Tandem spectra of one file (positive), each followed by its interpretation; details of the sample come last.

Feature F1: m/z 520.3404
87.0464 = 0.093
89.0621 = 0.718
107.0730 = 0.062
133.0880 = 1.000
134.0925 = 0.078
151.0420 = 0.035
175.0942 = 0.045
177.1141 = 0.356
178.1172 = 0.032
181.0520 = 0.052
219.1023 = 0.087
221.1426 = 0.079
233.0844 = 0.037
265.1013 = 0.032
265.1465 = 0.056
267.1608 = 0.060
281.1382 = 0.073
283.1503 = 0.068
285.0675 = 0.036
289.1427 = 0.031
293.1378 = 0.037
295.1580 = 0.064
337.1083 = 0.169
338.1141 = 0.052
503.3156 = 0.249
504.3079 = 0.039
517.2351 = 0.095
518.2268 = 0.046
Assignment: The ion is C22H50NO12+. It comes off at 3.2 min.
Peaks: m/z 281.1382 C15H21O5+ | m/z 267.1608 C15H23O4+ | m/z 219.1023 C13H15O3+ | m/z 177.1141 C8H17O4+

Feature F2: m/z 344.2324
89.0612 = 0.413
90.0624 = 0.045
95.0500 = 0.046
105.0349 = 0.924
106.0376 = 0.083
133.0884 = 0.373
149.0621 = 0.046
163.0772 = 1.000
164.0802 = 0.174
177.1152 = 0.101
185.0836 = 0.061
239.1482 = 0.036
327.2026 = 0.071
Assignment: The ion is C14H34NO8+. It comes off at 2.6 min.
Peaks: m/z 327.2026 C14H31O8+ (NH3 lost) | m/z 163.0772 C10H11O2+ (C4H23NO6 lost) | m/z 105.0349 C7H5O+ | m/z 95.0500 C6H7O+ | m/z 89.0612 C4H9O2+

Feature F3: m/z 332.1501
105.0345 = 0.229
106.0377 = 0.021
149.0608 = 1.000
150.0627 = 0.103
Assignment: Diethylene glycol dibenzoate, O=C(OCCOCCOC(=O)c1ccccc1)c1ccccc1; C18H18O5, [M+NH4]+. No standard was run. Likely class: Benzene and substituted derivatives. It comes off at 1.3 min.
Structure candidates for C18H18O5 [M+NH4]+, most likely first: Diethylene glycol dibenzoate, O=C(OCCOCCOC(=O)c1ccccc1)c1ccccc1 (0.97) | something else (0.03)
Peaks: m/z 149.0608 C9H9O2+ (*CCOC(=O)c1ccccc1) | m/z 105.0345 C7H5O+ benzoyl

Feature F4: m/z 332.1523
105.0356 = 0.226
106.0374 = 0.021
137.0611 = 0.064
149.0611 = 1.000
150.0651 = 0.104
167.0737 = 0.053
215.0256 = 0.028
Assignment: Diethylene glycol dibenzoate, O=C(OCCOCCOC(=O)c1ccccc1)c1ccccc1; C18H18O5, [M+NH4]+. No standard was run. Likely class: Benzene and substituted derivatives. It comes off at 2.3 min.
Structure candidates for C18H18O5 [M+NH4]+, most likely first: Diethylene glycol dibenzoate, O=C(OCCOCCOC(=O)c1ccccc1)c1ccccc1 (0.97) | something else (0.03)
Peaks: m/z 149.0611 C9H9O2+ (*CCOC(=O)c1ccccc1) | m/z 137.0611 C8H9O2+ (*COC(=O)c1ccccc1) | m/z 105.0356 C7H5O+ benzoyl

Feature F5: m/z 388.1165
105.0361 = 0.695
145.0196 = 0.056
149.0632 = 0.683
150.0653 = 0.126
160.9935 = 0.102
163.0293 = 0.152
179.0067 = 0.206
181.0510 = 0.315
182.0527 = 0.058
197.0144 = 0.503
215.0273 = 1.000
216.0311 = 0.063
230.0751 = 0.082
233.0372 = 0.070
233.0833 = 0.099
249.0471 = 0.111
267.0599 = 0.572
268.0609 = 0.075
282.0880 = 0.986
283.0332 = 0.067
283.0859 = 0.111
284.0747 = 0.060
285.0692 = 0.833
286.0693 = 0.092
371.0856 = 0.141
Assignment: Formula only (level 4): ion C16H20F2N3O4S+; adduct uncertain. It comes off at 3.7 min.
Peaks: m/z 371.0856 C16H17F2N2O4S+ (NH3 lost) | m/z 283.0859 C16H12FN2O2+ (H8FNO2S lost) | m/z 283.0332 C12H9F2N2O2S+ (C4H11NO2 lost) | m/z 149.0632 C6H13O2S+

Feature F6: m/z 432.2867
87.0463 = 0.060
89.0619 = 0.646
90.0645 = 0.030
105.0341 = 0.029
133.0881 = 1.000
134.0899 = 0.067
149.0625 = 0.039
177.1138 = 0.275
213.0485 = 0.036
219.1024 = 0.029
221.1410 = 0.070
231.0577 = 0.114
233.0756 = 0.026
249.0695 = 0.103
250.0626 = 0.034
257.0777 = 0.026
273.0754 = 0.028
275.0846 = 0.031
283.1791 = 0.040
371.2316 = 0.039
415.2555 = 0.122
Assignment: The ion is C18H42NO10+. Likely class: Organooxygen compounds. It comes off at 3.0 min.
Peaks: m/z 415.2555 C18H39O10+ (NH3 lost) | m/z 177.1138 C8H17O4+

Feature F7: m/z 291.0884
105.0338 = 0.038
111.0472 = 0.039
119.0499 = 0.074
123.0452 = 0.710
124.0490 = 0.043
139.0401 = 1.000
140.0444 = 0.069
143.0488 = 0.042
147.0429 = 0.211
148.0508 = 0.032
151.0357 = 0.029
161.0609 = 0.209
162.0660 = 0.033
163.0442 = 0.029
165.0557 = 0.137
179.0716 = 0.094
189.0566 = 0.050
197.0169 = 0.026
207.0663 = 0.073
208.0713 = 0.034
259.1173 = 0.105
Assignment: C15H14O6, seen as [M+H]+. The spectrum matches epicatechin, Oc1cc(O)c2c(c1)OC(c1ccc(O)c(O)c1)C(O)C2 (MSI level 2). Could also be 3`,4,4`,5,7-Pentahydroxyflavan (Oc1cc(O)c2c(c1)OC(c1ccc(O)c(O)c1)CC2O). It comes off at 1.5 min.
Peaks: m/z 207.0663 C11H11O4+ (C4H4O2 lost) | m/z 189.0566 C11H9O3+ (C4H6O3 lost) | m/z 179.0716 C10H11O3+ (C5H4O3 lost) | m/z 165.0557 C9H9O3+ (C6H6O3 lost) | m/z 161.0609 C10H9O2+ (C5H6O4 lost) | m/z 147.0429 C9H7O2+ (C6H8O4 lost) | m/z 143.0488 C10H7O+ (C5H8O5 lost) | m/z 139.0401 C7H7O3+ (C8H8O3 lost) | m/z 123.0452 C7H7O2+ (C8H8O4 lost) | m/z 119.0499 C8H7O+ (C7H8O5 lost)

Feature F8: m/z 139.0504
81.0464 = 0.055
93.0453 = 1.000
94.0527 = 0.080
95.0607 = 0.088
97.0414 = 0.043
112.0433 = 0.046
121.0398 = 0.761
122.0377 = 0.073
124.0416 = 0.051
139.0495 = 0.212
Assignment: C6H6N2O2, seen as [M+H]+. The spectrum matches Urocanic acid, OC(=O)C=Cc1c[nH]cn1 (MSI level 2). Belongs to Organoheterocyclic compounds / Azoles. It comes off at 0.3 min.
Peaks: m/z 139.0495 precursor | m/z 121.0398 C6H5N2O+ (H2O lost) | m/z 97.0414 C4H5N2O+ (C2H2O lost) | m/z 95.0607 C5H7N2+ (CO2 lost) | m/z 93.0453 C5H5N2+ (CH2O2 lost)

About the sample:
Sample origin: Homo sapiens
Mass spectrometer: maXis
Preparation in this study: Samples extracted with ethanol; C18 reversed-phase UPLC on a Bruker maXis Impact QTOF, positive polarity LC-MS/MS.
Clinical group: healthy late preterm infant
Material: skin swab
Method: C18 RP-UPLC maXis Impact positive mode
Accession: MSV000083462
